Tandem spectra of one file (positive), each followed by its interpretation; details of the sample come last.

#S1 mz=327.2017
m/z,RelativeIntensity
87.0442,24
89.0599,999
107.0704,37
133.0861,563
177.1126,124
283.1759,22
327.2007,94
Fragments: 177.1126 C8H17O4+, 89.0599 C4H9O2+. [M+H]+ of C14H30O8: heptaethylene glycol, OCCOCCOCCOCCOCCOCCOCCO. Class: Organooxygen compounds. Confidence 0.98. Retention 0.1 min.
Possible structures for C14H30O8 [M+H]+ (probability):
heptaethylene glycol, OCCOCCOCCOCCOCCOCCOCCO, p=0.98
something else, p=0.02

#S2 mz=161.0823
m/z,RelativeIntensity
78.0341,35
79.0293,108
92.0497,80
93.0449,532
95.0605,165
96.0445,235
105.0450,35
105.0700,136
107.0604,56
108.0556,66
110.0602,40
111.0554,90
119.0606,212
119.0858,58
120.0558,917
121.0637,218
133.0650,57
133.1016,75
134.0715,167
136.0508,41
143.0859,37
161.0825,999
Ion formula C8H9N4+; adduct and structure open. Confidence 0.97. Retention 0.1 min.

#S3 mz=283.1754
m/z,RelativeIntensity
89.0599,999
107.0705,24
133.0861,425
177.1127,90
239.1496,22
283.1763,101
Fragments: 177.1127 C8H17O4+, 89.0599 C4H9O2+. [M+H]+, C12H26O7, OCCOCCOCCOCCOCCOCCO, Hexaethylene glycol [level 2]. Retention 0.1 min.

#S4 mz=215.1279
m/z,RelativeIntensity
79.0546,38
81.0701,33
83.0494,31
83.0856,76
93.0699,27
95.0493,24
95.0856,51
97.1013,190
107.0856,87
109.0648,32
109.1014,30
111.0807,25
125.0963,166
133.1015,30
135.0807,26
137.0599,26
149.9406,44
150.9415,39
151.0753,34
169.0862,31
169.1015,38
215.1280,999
Ion formula C11H19O4+; adduct and structure open. Confidence 1.00. Retention 0.5 min.

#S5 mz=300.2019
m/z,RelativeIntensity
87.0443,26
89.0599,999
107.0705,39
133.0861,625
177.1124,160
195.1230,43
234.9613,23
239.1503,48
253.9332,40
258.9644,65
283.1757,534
[M+NH4]+ of C12H26O7: Hexaethylene glycol, OCCOCCOCCOCCOCCOCCO, or an isomer much like it. Class: Organooxygen compounds. Confidence 0.94. Retention 0.5 min.
Possible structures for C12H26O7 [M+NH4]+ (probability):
Hexaethylene glycol, OCCOCCOCCOCCOCCOCCO, p=0.47
something else, p=0.53

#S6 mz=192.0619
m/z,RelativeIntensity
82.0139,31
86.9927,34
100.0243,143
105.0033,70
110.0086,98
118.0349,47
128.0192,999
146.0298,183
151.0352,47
No annotation. Retention 0.6 min.

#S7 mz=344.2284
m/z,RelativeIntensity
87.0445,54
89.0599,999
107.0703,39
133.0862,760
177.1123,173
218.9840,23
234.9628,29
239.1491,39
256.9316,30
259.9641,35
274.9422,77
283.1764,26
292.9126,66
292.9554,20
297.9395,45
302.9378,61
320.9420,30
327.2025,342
Main product ions: 327.2025 C14H31O8+, 177.1123 C8H17O4+, 89.0599 C4H9O2+, 87.0445 C4H7O2+. [M+NH4]+ of C14H30O8: heptaethylene glycol, OCCOCCOCCOCCOCCOCCOCCO, or an isomer much like it. Class: Organooxygen compounds. Confidence 0.96. Retention 0.6 min.
Possible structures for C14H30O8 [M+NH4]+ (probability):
heptaethylene glycol, OCCOCCOCCOCCOCCOCCOCCO, p=0.47
something else, p=0.53

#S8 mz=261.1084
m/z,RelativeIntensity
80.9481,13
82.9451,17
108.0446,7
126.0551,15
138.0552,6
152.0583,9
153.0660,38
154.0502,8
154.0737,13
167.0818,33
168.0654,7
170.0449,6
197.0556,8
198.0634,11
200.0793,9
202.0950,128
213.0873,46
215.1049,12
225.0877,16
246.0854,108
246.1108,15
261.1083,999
Likely formula C10H16N2O6 ([M+H]+, ion C10H17N2O6+). Class: Carboxylic acids and derivatives. Confidence 0.99. Retention 0.6 min.
Possible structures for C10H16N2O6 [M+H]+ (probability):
COC1=C(N)CC(O)(CO)C(O)C1=NCC(=O)O (in silico), p=0.12
COC1=C(N)C(O)C(O)(CO)CC1=NCC(=O)O (in silico), p=0.07
something else, p=0.81

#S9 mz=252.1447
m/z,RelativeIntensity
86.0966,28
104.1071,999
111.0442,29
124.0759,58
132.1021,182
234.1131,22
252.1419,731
Not annotated. Retention 0.7 min.

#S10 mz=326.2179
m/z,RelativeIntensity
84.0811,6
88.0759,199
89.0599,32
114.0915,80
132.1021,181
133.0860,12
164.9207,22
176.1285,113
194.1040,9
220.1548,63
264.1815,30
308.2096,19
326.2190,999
Assigned ions: 176.1285 C8H18NO3+, 132.1021 C6H14NO2+, 88.0759 C4H10NO+. Ion formula C14H32NO7+; adduct and structure open. Confidence 0.95. Retention 0.7 min.

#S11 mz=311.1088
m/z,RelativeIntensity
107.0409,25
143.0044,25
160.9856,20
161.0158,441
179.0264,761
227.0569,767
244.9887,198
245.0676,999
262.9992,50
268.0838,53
Not annotated. Retention 0.7 min.

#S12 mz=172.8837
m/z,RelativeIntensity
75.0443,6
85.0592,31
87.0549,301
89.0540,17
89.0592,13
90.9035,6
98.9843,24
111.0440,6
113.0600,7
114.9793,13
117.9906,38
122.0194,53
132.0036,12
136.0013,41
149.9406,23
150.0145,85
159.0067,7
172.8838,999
No annotation. Retention 0.7 min.

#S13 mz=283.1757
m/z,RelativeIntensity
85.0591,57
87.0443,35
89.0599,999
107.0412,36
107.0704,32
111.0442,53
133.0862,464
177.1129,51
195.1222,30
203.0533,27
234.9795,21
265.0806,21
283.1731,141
Main product ions: 195.1222 C8H19O5+, 177.1129 C8H17O4+, 89.0599 C4H9O2+, 87.0443 C4H7O2+. [M+H]+ of Hexaethylene glycol (C12H26O7); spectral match. OCCOCCOCCOCCOCCOCCO. Retention 0.8 min.

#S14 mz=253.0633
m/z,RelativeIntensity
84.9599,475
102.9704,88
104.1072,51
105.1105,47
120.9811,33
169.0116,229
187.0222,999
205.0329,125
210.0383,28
No confident match or formula. Retention 0.8 min.

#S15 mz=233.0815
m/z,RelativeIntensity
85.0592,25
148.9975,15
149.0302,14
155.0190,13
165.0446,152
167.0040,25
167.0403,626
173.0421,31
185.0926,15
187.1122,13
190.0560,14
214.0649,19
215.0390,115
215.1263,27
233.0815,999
Unassigned. Retention 0.9 min.

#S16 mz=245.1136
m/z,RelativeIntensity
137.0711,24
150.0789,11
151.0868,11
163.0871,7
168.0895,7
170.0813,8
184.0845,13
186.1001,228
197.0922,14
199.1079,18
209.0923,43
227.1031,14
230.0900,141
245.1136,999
Ion formula C10H17N2O5+; adduct and structure open. Confidence 1.00. Retention 0.9 min.

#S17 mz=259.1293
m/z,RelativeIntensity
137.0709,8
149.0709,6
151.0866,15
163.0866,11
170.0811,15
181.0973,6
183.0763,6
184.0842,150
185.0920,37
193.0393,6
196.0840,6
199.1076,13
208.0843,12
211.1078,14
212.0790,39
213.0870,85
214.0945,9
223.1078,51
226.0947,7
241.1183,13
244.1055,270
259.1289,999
Ion formula C11H19N2O5+; adduct and structure open. Confidence 1.00. Retention 0.9 min.

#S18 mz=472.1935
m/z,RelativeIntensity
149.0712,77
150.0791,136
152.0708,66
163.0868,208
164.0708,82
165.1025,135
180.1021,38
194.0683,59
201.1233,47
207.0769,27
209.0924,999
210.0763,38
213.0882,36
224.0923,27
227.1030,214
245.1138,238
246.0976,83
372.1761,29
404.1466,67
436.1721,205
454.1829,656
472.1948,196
Tentative composition C20H30N3O10+. Confidence 0.64. Retention 0.9 min.

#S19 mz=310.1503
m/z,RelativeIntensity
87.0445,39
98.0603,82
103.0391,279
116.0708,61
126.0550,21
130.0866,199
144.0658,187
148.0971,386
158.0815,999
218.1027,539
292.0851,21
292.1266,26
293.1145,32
Main product ions: 218.1027 C9H16NO5+, 158.0815 C7H12NO3+, 148.0971 C6H14NO3+, 103.0391 C4H7O3+. Likely formula C12H23NO8 ([M+H]+, ion C12H24NO8+). Confidence 0.92. Retention 1.0 min.
Possible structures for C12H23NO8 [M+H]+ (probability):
COC1OC(CC2(CO)NCC(O)C2O)C(O)C(O)C1O, p=0.07
COC1OC(CN2CC(O)C(O)C2CO)C(O)C(O)C1O, p=0.05
something else, p=0.88

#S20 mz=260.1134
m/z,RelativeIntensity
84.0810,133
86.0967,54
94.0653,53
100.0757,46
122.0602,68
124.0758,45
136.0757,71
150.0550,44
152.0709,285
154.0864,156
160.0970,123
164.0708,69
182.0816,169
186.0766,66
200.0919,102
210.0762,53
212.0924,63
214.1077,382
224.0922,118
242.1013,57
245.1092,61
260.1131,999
Peaks explained: 214.1077 C10H16NO4+, 182.0816 C9H12NO3+, 154.0864 C8H12NO2+, 152.0709 C8H10NO2+. Likely formula C11H17NO6 ([M+H]+, ion C11H18NO6+). Confidence 0.95. Retention 1.0 min.

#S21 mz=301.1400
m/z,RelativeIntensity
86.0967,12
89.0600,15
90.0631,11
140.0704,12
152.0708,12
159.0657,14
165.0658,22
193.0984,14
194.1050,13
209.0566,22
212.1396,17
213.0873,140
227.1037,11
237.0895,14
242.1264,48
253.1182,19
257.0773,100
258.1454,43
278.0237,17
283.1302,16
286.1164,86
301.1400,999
Likely formula C13H20N2O6 ([M+H]+, ion C13H21N2O6+). Class: Carboxylic acids and derivatives. Confidence 0.94. Retention 1.1 min.

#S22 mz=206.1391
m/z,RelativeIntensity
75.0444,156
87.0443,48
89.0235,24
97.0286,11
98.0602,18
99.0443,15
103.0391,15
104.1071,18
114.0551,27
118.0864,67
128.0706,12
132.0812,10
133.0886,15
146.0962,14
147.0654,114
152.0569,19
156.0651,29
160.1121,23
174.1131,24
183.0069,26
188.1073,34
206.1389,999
Ion formula C9H20NO4+; adduct and structure open. Confidence 0.98. Retention 1.1 min.

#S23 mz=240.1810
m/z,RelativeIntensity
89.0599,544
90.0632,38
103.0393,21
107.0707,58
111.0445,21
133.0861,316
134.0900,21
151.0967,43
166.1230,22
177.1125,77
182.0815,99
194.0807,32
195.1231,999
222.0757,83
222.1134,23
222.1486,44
Likely formula C10H22O5 ([M+NH4]+, ion C10H26NO5+). Class: Organooxygen compounds. Confidence 0.93. Retention 1.1 min.
Possible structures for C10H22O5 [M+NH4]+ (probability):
3,6,9,12-Tetraoxatetradecan-1-ol, CCOCCOCCOCCOCCO, p=0.43
something else, p=0.57

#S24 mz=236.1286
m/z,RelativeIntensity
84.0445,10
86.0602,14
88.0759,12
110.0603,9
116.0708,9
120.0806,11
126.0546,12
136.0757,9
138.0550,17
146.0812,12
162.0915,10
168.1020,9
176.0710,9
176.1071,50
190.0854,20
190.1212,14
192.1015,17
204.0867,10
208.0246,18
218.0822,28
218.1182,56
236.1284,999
Fragments: 218.1182 C13H16NO2+, 176.1071 C11H14NO+. Ion formula C13H18NO3+; adduct and structure open. Confidence 0.99. Retention 1.1 min.

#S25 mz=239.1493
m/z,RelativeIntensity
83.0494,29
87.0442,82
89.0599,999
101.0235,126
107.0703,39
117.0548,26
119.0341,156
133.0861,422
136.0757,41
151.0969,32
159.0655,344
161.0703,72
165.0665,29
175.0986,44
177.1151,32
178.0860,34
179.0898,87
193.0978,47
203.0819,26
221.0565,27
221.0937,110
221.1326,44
Likely formula C10H22O6 ([M+H]+, ion C10H23O6+). Confidence 0.91. Retention 1.2 min.
Possible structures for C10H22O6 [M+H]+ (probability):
pentaethylene glycol, OCCOCCOCCOCCOCCO, p=0.40
something else, p=0.60

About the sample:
Source given for the study: environmental samples
MS platform: Q Exactive
Material: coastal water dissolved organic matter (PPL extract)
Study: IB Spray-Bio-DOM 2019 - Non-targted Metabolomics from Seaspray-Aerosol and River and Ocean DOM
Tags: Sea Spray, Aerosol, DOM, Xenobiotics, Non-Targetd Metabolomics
